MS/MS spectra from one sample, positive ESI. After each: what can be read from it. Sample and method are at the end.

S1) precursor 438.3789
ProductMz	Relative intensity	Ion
89.0603	1.00
133.0861	0.70
239.1489	0.52	C10H23O6+
177.1121	0.09
85.1018	0.05	C6H13+
421.3528	0.05	C23H49O6+ (NH3 lost)
151.0970	0.04	C6H15O4+
195.1222	0.04
227.2018	0.03
87.0446	0.02
Annotation: Likely formula C23H48O6 ([M+NH4]+, ion C23H52NO6+). Class: Organooxygen compounds. Confidence 0.95. Elutes at 660 s.
Candidates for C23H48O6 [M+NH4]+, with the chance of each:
  2-[2-[2-[2-(2-tridecoxyethoxy)ethoxy]ethoxy]ethoxy]ethanol, CCCCCCCCCCCCCOCCOCCOCCOCCOCCO (0.22)
  CCCCCCCCCCCC(C)OCCOCCOCCOCCOCCO (in silico) (0.05)
  other (0.73)

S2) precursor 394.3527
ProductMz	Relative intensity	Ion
89.0603	1.00
195.1228	0.60	C8H19O5+
133.0862	0.48
377.3259	0.34
85.1018	0.24	C6H13+
117.0552	0.14	C5H9O3+
133.1012	0.11	C10H13+
177.1120	0.11
151.0969	0.09	C6H15O4+
134.1048	0.07
Annotation: Likely formula C21H44O5 ([M+NH4]+, ion C21H48NO5+). Class: Organooxygen compounds. Confidence 0.93. Elutes at 658 s.
Candidates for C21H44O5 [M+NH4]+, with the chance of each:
  2-[2-[2-(2-tridecoxyethoxy)ethoxy]ethoxy]ethanol, CCCCCCCCCCCCCOCCOCCOCCOCCO (0.13)
  2-[2-[2-(2-tridecan-7-yloxyethoxy)ethoxy]ethoxy]ethanol, CCCCCCC(CCCCCC)OCCOCCOCCOCCO (0.06)
  CCCCCCCCCCCC(C)OCCOCCOCCOCCO (in silico) (0.04)
  other (0.77)

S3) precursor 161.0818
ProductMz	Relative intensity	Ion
161.0823	1.00	precursor
121.0638	0.81	C6H7N3+•
120.0559	0.69	C6H6N3+ (C2H3N lost)
93.0453	0.21	C5H5N2+ (C3H4N2 lost)
134.0716	0.15	C7H8N3+ (HCN lost)
138.0663	0.15
79.0298	0.14	C4H3N2+ (C4H6N2 lost)
107.0606	0.04	C6H7N2+ (C2H2N2 lost)
119.0604	0.04	C7H7N2+ (CH2N2 lost)
95.0610	0.03	C5H7N2+ (C3H2N2 lost)
Annotation: Ion formula C8H9N4+; adduct and structure open. Confidence 1.00. Elutes at 689 s.

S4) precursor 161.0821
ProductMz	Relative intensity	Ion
161.0823	1.00	precursor
121.0637	0.81	C6H7N3+•
120.0559	0.64	C6H6N3+ (C2H3N lost)
93.0452	0.17	C5H5N2+ (C3H4N2 lost)
134.0715	0.16	C7H8N3+ (HCN lost)
138.0664	0.13
79.0298	0.12	C4H3N2+ (C4H6N2 lost)
107.0606	0.04	C6H7N2+ (C2H2N2 lost)
95.0609	0.03	C5H7N2+ (C3H2N2 lost)
119.0607	0.03
Annotation: Ion formula C8H9N4+; adduct and structure open. Confidence 1.00. Elutes at 730 s.

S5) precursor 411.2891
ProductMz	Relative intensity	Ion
173.1327	1.00	C13H17+
189.1275	0.73	C13H17O+
157.1014	0.63	C12H13+
111.0806	0.25	C7H11O+
163.1118	0.25	C11H15O+
145.1014	0.25	C11H13+
221.1537	0.23	C14H21O2+
135.1170	0.23	C10H15+
142.0781	0.23	C11H10+•
121.1015	0.21	C9H13+
Annotation: Ion formula C27H39O3+; adduct and structure open. Confidence 1.00. Elutes at 671 s.

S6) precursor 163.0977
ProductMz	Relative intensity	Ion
163.0978	1.00	precursor
122.0716	0.78	C6H8N3+ (C2H3N lost)
136.0870	0.33	C7H10N3+ (HCN lost)
123.0793	0.27	C6H9N3+•
81.0454	0.26	C4H5N2+ (C4H6N2 lost)
82.0532	0.25
97.0765	0.14	C5H9N2+ (C3H2N2 lost)
95.0609	0.11	C5H7N2+ (C3H4N2 lost)
140.0820	0.09
121.0762	0.04	C7H9N2+ (CH2N2 lost)
Annotation: Ion formula C8H11N4+; adduct and structure open. Confidence 1.00. Elutes at 698 s.

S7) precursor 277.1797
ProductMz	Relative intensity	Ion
277.1802	1.00	precursor
235.1692	0.87	C15H23O2+ (C2H2O lost)
217.1584	0.29	C15H21O+ (C2H4O2 lost)
245.1537	0.27	C16H21O2+ (CH4O lost)
81.0704	0.22	C6H9+
185.1325	0.20	C14H17+ (C3H8O3 lost)
249.0545	0.20
157.1010	0.19	C12H13+
199.1483	0.18	C15H19+ (C2H6O3 lost)
161.0959	0.18	C11H13O+
Annotation: Ion formula C17H25O3+; adduct and structure open. Confidence 0.99. Elutes at 626 s.

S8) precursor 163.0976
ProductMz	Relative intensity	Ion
163.0979	1.00	precursor
122.0716	0.98	C6H8N3+ (C2H3N lost)
136.0870	0.47	C7H10N3+ (HCN lost)
82.0532	0.36
81.0454	0.34	C4H5N2+ (C4H6N2 lost)
123.0794	0.33	C6H9N3+•
97.0766	0.20	C5H9N2+ (C3H2N2 lost)
95.0609	0.14	C5H7N2+ (C3H4N2 lost)
140.0819	0.14
121.0763	0.05	C7H9N2+ (CH2N2 lost)
Annotation: Ion formula C8H11N4+; adduct and structure open. Confidence 1.00. Elutes at 674 s.

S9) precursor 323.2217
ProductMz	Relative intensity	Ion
291.1960	1.00	C18H27O3+ (CH4O lost)
165.0912	0.61	C10H13O2+
193.1223	0.30	C12H17O2+
107.0858	0.30	C8H11+
263.2010	0.26	C17H27O2+ (C2H4O2 lost)
245.1900	0.22	C17H25O+ (C2H6O3 lost)
171.1018	0.20	C9H15O3+
93.0704	0.20	C7H9+
81.0705	0.20	C6H9+
95.0861	0.19	C7H11+
Annotation: Ion formula C19H31O4+; adduct and structure open. Confidence 1.00. Elutes at 646 s.

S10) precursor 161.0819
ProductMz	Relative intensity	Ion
161.0823	1.00	precursor
121.0638	0.78	C6H7N3+•
120.0559	0.74	C6H6N3+ (C2H3N lost)
93.0452	0.19	C5H5N2+ (C3H4N2 lost)
134.0715	0.14	C7H8N3+ (HCN lost)
79.0298	0.14	C4H3N2+ (C4H6N2 lost)
138.0663	0.13
107.0607	0.05	C6H7N2+ (C2H2N2 lost)
119.0608	0.04	C7H7N2+ (CH2N2 lost)
95.0608	0.03	C5H7N2+ (C3H2N2 lost)
Annotation: Ion formula C8H9N4+; adduct and structure open. Confidence 1.00. Elutes at 725 s.

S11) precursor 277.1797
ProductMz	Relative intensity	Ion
137.0598	1.00	C8H9O2+
277.1804	0.20	precursor
81.0705	0.15	C6H9+
111.0444	0.12	C6H7O2+
231.1742	0.10	C16H23O+ (CH2O2 lost)
95.0860	0.09	C7H11+
147.1168	0.09	C11H15+
217.1583	0.09
161.0958	0.09	C11H13O+
121.1014	0.08	C9H13+
Annotation: Ion formula C17H25O3+; adduct and structure open. Confidence 1.00. Elutes at 634 s.

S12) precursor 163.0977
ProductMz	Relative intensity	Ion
163.0978	1.00	precursor
122.0716	0.80	C6H8N3+ (C2H3N lost)
136.0870	0.39	C7H10N3+ (HCN lost)
82.0532	0.29
81.0454	0.28	C4H5N2+ (C4H6N2 lost)
123.0793	0.27	C6H9N3+•
97.0765	0.14	C5H9N2+ (C3H2N2 lost)
95.0609	0.12	C5H7N2+ (C3H4N2 lost)
140.0819	0.10
121.0763	0.05	C7H9N2+ (CH2N2 lost)
Annotation: Ion formula C8H11N4+; adduct and structure open. Confidence 1.00. Elutes at 693 s.

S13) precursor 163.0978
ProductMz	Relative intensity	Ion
163.0977	1.00	precursor
122.0715	0.88	C6H8N3+ (C2H3N lost)
136.0869	0.41	C7H10N3+ (HCN lost)
82.0532	0.30
81.0453	0.27	C4H5N2+ (C4H6N2 lost)
123.0793	0.26	C6H9N3+•
97.0765	0.17	C5H9N2+ (C3H2N2 lost)
95.0608	0.11	C5H7N2+ (C3H4N2 lost)
140.0819	0.10
121.0763	0.05	C7H9N2+ (CH2N2 lost)
Annotation: Ion formula C8H11N4+; adduct and structure open. Confidence 1.00. Elutes at 722 s.

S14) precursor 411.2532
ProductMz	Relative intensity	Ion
89.0603	1.00
133.0861	0.42
173.1327	0.37	C13H17+
394.3249	0.33
90.0636	0.23
221.1170	0.21	C13H17O3+
134.0894	0.17
85.1018	0.16	C6H13+
411.2568	0.14	precursor
145.1013	0.13	C11H13+
Annotation: Ion formula C26H35O4+; adduct and structure open. Confidence 0.94. Elutes at 637 s.

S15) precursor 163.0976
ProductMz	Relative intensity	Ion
122.0716	1.00	C6H8N3+ (C2H3N lost)
163.0979	0.90	precursor
136.0870	0.44	C7H10N3+ (HCN lost)
81.0454	0.32	C4H5N2+ (C4H6N2 lost)
82.0532	0.32
123.0794	0.31	C6H9N3+•
97.0766	0.15	C5H9N2+ (C3H2N2 lost)
95.0609	0.14	C5H7N2+ (C3H4N2 lost)
140.0819	0.12
121.0764	0.05	C7H9N2+ (CH2N2 lost)
Annotation: Ion formula C8H11N4+; adduct and structure open. Confidence 1.00. Elutes at 681 s.

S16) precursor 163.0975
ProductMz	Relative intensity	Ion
122.0716	1.00	C6H8N3+ (C2H3N lost)
163.0980	0.84	precursor
136.0871	0.45	C7H10N3+ (HCN lost)
123.0794	0.36	C6H9N3+•
82.0532	0.36
81.0454	0.32	C4H5N2+ (C4H6N2 lost)
97.0765	0.17	C5H9N2+ (C3H2N2 lost)
95.0609	0.13	C5H7N2+ (C3H4N2 lost)
140.0819	0.12
121.0763	0.05	C7H9N2+ (CH2N2 lost)
Annotation: Ion formula C8H11N4+; adduct and structure open. Confidence 1.00. Elutes at 668 s.

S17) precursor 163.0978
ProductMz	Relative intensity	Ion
163.0978	1.00	precursor
122.0716	0.79	C6H8N3+ (C2H3N lost)
136.0871	0.37	C7H10N3+ (HCN lost)
82.0532	0.27
81.0454	0.26	C4H5N2+ (C4H6N2 lost)
123.0795	0.26	C6H9N3+•
97.0766	0.14	C5H9N2+ (C3H2N2 lost)
95.0609	0.11	C5H7N2+ (C3H4N2 lost)
140.0820	0.10
121.0764	0.05	C7H9N2+ (CH2N2 lost)
Annotation: Ion formula C8H11N4+; adduct and structure open. Confidence 1.00. Elutes at 704 s.

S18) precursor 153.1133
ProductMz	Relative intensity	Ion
112.0873	1.00	C5H10N3+ (C2H3N lost)
153.1132	0.87	precursor
136.0870	0.41	C7H10N3+ (NH3 lost)
110.0717	0.39	C5H8N3+ (C2H5N lost)
111.0920	0.31	C6H11N2+ (CH2N2 lost)
95.0609	0.26	C5H7N2+ (C2H6N2 lost)
111.0799	0.20
85.0766	0.18	C4H9N2+ (C3H4N2 lost)
109.0765	0.07	C6H9N2+ (CH4N2 lost)
126.1026	0.06	C6H12N3+ (HCN lost)
Annotation: Ion formula C7H13N4+; adduct and structure open. Confidence 1.00. Elutes at 697 s.

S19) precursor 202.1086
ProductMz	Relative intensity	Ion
161.0823	1.00	C8H9N4+ (C2H3N lost)
202.1087	0.40	precursor
120.0560	0.21	C6H6N3+ (C4H6N2 lost)
179.0930	0.15
93.0453	0.11	C5H5N2+
79.0298	0.09	C4H3N2+
134.0717	0.07	C7H8N3+ (C3H4N2 lost)
175.0982	0.06	C9H11N4+ (HCN lost)
162.0899	0.05
129.1472	0.05
Annotation: Ion formula C10H12N5+; adduct and structure open. Confidence 0.99. Elutes at 678 s.

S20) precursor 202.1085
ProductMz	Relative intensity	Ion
161.0822	1.00	C8H9N4+ (C2H3N lost)
202.1090	0.42	precursor
120.0559	0.20	C6H6N3+ (C4H6N2 lost)
179.0928	0.19
79.0296	0.12	C4H3N2+
93.0453	0.11	C5H5N2+
134.0714	0.08	C7H8N3+ (C3H4N2 lost)
121.0636	0.08
129.1472	0.08
175.0984	0.06	C9H11N4+ (HCN lost)
Annotation: Ion formula C10H12N5+; adduct and structure open. Confidence 0.99. Elutes at 696 s.

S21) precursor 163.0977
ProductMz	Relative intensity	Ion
163.0978	1.00	precursor
122.0715	0.79	C6H8N3+ (C2H3N lost)
136.0869	0.40	C7H10N3+ (HCN lost)
123.0793	0.28	C6H9N3+•
82.0532	0.26
81.0454	0.23	C4H5N2+ (C4H6N2 lost)
97.0765	0.14	C5H9N2+ (C3H2N2 lost)
140.0818	0.11
95.0609	0.09	C5H7N2+ (C3H4N2 lost)
121.0762	0.04	C7H9N2+ (CH2N2 lost)
Annotation: Ion formula C8H11N4+; adduct and structure open. Confidence 1.00. Elutes at 716 s.

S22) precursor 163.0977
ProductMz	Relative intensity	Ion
163.0978	1.00	precursor
122.0716	0.83	C6H8N3+ (C2H3N lost)
136.0870	0.39	C7H10N3+ (HCN lost)
123.0794	0.28	C6H9N3+•
82.0532	0.27
81.0454	0.26	C4H5N2+ (C4H6N2 lost)
95.0609	0.14	C5H7N2+ (C3H4N2 lost)
97.0765	0.12	C5H9N2+ (C3H2N2 lost)
140.0820	0.10
121.0764	0.05	C7H9N2+ (CH2N2 lost)
Annotation: Ion formula C8H11N4+; adduct and structure open. Confidence 1.00. Elutes at 711 s.

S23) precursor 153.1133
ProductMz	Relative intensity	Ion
112.0873	1.00	C5H10N3+ (C2H3N lost)
153.1131	0.78	precursor
136.0869	0.42	C7H10N3+ (NH3 lost)
110.0717	0.29	C5H8N3+ (C2H5N lost)
95.0609	0.29	C5H7N2+ (C2H6N2 lost)
111.0920	0.27	C6H11N2+ (CH2N2 lost)
85.0766	0.15	C4H9N2+ (C3H4N2 lost)
111.0798	0.15
109.0764	0.07	C6H9N2+ (CH4N2 lost)
126.1030	0.05	C6H12N3+ (HCN lost)
Annotation: Ion formula C7H13N4+; adduct and structure open. Confidence 1.00. Elutes at 729 s.

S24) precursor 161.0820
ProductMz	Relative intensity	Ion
161.0824	1.00	precursor
121.0638	0.78	C6H7N3+•
120.0559	0.68	C6H6N3+ (C2H3N lost)
93.0453	0.21	C5H5N2+ (C3H4N2 lost)
138.0663	0.15
134.0717	0.13	C7H8N3+ (HCN lost)
79.0297	0.13	C4H3N2+ (C4H6N2 lost)
119.0607	0.03	C7H7N2+ (CH2N2 lost)
107.0609	0.03	C6H7N2+ (C2H2N2 lost)
96.0448	0.03
Annotation: Ion formula C8H9N4+; adduct and structure open. Confidence 1.00. Elutes at 671 s.

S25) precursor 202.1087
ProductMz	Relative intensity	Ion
161.0823	1.00	C8H9N4+ (C2H3N lost)
202.1087	0.39	precursor
120.0560	0.20	C6H6N3+ (C4H6N2 lost)
179.0928	0.18
79.0298	0.11	C4H3N2+
93.0454	0.10	C5H5N2+
129.1471	0.07
121.0638	0.07
134.0716	0.06	C7H8N3+ (C3H4N2 lost)
175.0982	0.06	C9H11N4+ (HCN lost)
Annotation: Ion formula C10H12N5+; adduct and structure open. Confidence 0.99. Elutes at 673 s.

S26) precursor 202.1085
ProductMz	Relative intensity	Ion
161.0822	1.00	C8H9N4+ (C2H3N lost)
202.1091	0.45	precursor
120.0559	0.21	C6H6N3+ (C4H6N2 lost)
179.0925	0.15
93.0452	0.15	C5H5N2+
129.1470	0.10
134.0713	0.10	C7H8N3+ (C3H4N2 lost)
79.0298	0.09	C4H3N2+
162.0904	0.07
121.0637	0.07
Annotation: Ion formula C10H12N5+; adduct and structure open. Confidence 1.00. Elutes at 721 s.

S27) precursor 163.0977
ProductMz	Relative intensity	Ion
163.0978	1.00	precursor
122.0715	0.67	C6H8N3+ (C2H3N lost)
136.0869	0.35	C7H10N3+ (HCN lost)
123.0792	0.24	C6H9N3+•
82.0532	0.22
81.0453	0.20	C4H5N2+ (C4H6N2 lost)
97.0765	0.12	C5H9N2+ (C3H2N2 lost)
95.0608	0.10	C5H7N2+ (C3H4N2 lost)
140.0819	0.10
121.0763	0.04	C7H9N2+ (CH2N2 lost)
Annotation: Ion formula C8H11N4+; adduct and structure open. Confidence 1.00. Elutes at 728 s.

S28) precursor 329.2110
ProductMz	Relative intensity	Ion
297.1848	1.00	C20H25O2+ (CH4O lost)
329.2107	0.70	precursor
105.0703	0.68	C8H9+
119.0858	0.37	C9H11+
133.0650	0.34	C9H9O+
159.1169	0.33	C12H15+
95.0860	0.33	C7H11+
91.0548	0.32	C7H7+
93.0704	0.31	C7H9+
81.0705	0.31	C6H9+
Annotation: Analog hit: Kahweol | CC12C=Cc3occc3C1CCC13CC(CCC12)C(O)(CO)C3 | [M+H]+ | delta +14.0157 | +CH2. Formula C21H28O3, [M+H]+. Treat the relationship as a lead only. Elutes at 643 s.

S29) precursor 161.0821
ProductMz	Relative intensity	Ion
161.0823	1.00	precursor
121.0638	0.93	C6H7N3+•
120.0559	0.71	C6H6N3+ (C2H3N lost)
93.0453	0.20	C5H5N2+ (C3H4N2 lost)
134.0714	0.18	C7H8N3+ (HCN lost)
138.0665	0.12
79.0297	0.12	C4H3N2+ (C4H6N2 lost)
119.0608	0.04	C7H7N2+ (CH2N2 lost)
107.0606	0.04
95.0608	0.03
Annotation: Ion formula C8H9N4+; adduct and structure open. Confidence 1.00. Elutes at 719 s.

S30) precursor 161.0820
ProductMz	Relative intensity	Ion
161.0823	1.00	precursor
121.0638	0.89	C6H7N3+•
120.0559	0.72	C6H6N3+ (C2H3N lost)
93.0453	0.23	C5H5N2+ (C3H4N2 lost)
134.0716	0.16	C7H8N3+ (HCN lost)
79.0298	0.15	C4H3N2+ (C4H6N2 lost)
138.0663	0.14
107.0607	0.04	C6H7N2+ (C2H2N2 lost)
95.0609	0.03
119.0607	0.03
Annotation: Ion formula C8H9N4+; adduct and structure open. Confidence 1.00. Elutes at 696 s.

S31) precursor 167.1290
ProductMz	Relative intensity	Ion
125.0824	1.00	C5H9N4+ (C3H6 lost)
150.1027	0.29	C8H12N3+ (NH3 lost)
167.1294	0.26	precursor
109.0764	0.22	C6H9N2+ (C2H6N2 lost)
124.0871	0.11	C6H10N3+ (C2H5N lost)
126.1026	0.08	C6H12N3+ (C2H3N lost)
110.0843	0.06
84.0813	0.06	C5H10N+ (C3H5N3 lost)
112.0874	0.06	C5H10N3+ (C3H5N lost)
85.0767	0.05	C4H9N2+ (C4H6N2 lost)
Annotation: Likely formula C8H14N4 ([M+H]+, ion C8H15N4+). Confidence 0.89. Elutes at 732 s.

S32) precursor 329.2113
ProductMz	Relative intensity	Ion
297.1848	1.00	C20H25O2+ (CH4O lost)
329.2111	0.35	precursor
201.1274	0.27	C14H17O+
159.1168	0.22	C12H15+
157.1012	0.19	C12H13+
213.1274	0.19	C15H17O+
155.0855	0.17	C12H11+
95.0860	0.16	C7H11+
171.1168	0.15	C13H15+
173.0961	0.14	C12H13O+
Annotation: Ion formula C21H29O3+; adduct and structure open. Confidence 1.00. Elutes at 637 s.

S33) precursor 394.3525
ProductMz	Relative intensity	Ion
89.0603	1.00
195.1228	0.98	C8H19O5+
133.0861	0.54
85.1018	0.12	C6H13+
377.3259	0.11
177.1123	0.10
151.0965	0.09	C6H15O4+
107.0707	0.08	C4H11O3+
265.1431	0.02
Annotation: Likely formula C21H44O5 ([M+NH4]+, ion C21H48NO5+). Class: Organooxygen compounds. Confidence 0.98. Elutes at 664 s.
Candidates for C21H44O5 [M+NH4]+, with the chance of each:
  2-[2-[2-(2-tridecoxyethoxy)ethoxy]ethoxy]ethanol, CCCCCCCCCCCCCOCCOCCOCCOCCO (0.13)
  2-[2-[2-(2-tridecan-7-yloxyethoxy)ethoxy]ethoxy]ethanol, CCCCCCC(CCCCCC)OCCOCCOCCOCCO (0.06)
  CCCCCCCCCCCC(C)OCCOCCOCCOCCO (in silico) (0.04)
  other (0.77)

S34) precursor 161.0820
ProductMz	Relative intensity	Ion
161.0824	1.00	precursor
121.0638	0.90	C6H7N3+•
120.0559	0.64	C6H6N3+ (C2H3N lost)
93.0453	0.21	C5H5N2+ (C3H4N2 lost)
134.0716	0.17	C7H8N3+ (HCN lost)
138.0663	0.14
79.0298	0.12	C4H3N2+ (C4H6N2 lost)
119.0606	0.05	C7H7N2+ (CH2N2 lost)
107.0609	0.04	C6H7N2+ (C2H2N2 lost)
96.0451	0.03
Annotation: Ion formula C8H9N4+; adduct and structure open. Confidence 1.00. Elutes at 714 s.

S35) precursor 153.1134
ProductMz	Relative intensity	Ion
112.0873	1.00	C5H10N3+ (C2H3N lost)
153.1132	0.86	precursor
136.0869	0.38	C7H10N3+ (NH3 lost)
95.0609	0.31	C5H7N2+ (C2H6N2 lost)
111.0919	0.29	C6H11N2+ (CH2N2 lost)
110.0716	0.28	C5H8N3+ (C2H5N lost)
85.0766	0.18	C4H9N2+ (C3H4N2 lost)
111.0799	0.17
109.0763	0.09	C6H9N2+ (CH4N2 lost)
111.0675	0.06	C4H7N4+ (C3H6 lost)
Annotation: Ion formula C7H13N4+; adduct and structure open. Confidence 1.00. Elutes at 715 s.

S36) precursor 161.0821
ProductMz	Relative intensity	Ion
161.0824	1.00	precursor
121.0638	0.89	C6H7N3+•
120.0559	0.69	C6H6N3+ (C2H3N lost)
93.0453	0.21	C5H5N2+ (C3H4N2 lost)
134.0716	0.16	C7H8N3+ (HCN lost)
138.0664	0.16
79.0297	0.15	C4H3N2+ (C4H6N2 lost)
107.0607	0.04	C6H7N2+ (C2H2N2 lost)
95.0609	0.04	C5H7N2+ (C3H2N2 lost)
96.0448	0.04
Annotation: Ion formula C8H9N4+; adduct and structure open. Confidence 1.00. Elutes at 677 s.

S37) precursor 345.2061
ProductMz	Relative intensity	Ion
203.1067	1.00	C13H15O2+
313.1798	0.60	C20H25O3+ (CH4O lost)
271.1695	0.38	C18H23O2+ (C3H6O2 lost)
295.1694	0.33	C20H23O2+ (CH6O2 lost)
90.0555	0.30
253.1588	0.28	C18H21O+ (C3H8O3 lost)
345.2057	0.27	precursor
285.1852	0.25	C19H25O2+ (C2H4O2 lost)
215.1068	0.22	C14H15O2+
161.0960	0.22	C11H13O+
Annotation: Ion formula C21H29O4+; adduct and structure open. Confidence 0.99. Elutes at 647 s.

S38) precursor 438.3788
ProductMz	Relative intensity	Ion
89.0603	1.00
133.0861	0.58
239.1489	0.24	C10H23O6+
421.3524	0.22	C23H49O6+ (NH3 lost)
85.1018	0.15	C6H13+
177.1122	0.10
151.0966	0.05	C6H15O4+
271.2632	0.04
97.1017	0.04
195.1229	0.03
Annotation: Likely formula C23H48O6 ([M+NH4]+, ion C23H52NO6+). Class: Organooxygen compounds. Confidence 0.99. Elutes at 666 s.
Candidates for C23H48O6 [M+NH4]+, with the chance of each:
  2-[2-[2-[2-(2-tridecoxyethoxy)ethoxy]ethoxy]ethoxy]ethanol, CCCCCCCCCCCCCOCCOCCOCCOCCOCCO (0.30)
  other (0.70)

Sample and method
Source given for the study: environmental samples
Instrument: Q Exactive
Preparation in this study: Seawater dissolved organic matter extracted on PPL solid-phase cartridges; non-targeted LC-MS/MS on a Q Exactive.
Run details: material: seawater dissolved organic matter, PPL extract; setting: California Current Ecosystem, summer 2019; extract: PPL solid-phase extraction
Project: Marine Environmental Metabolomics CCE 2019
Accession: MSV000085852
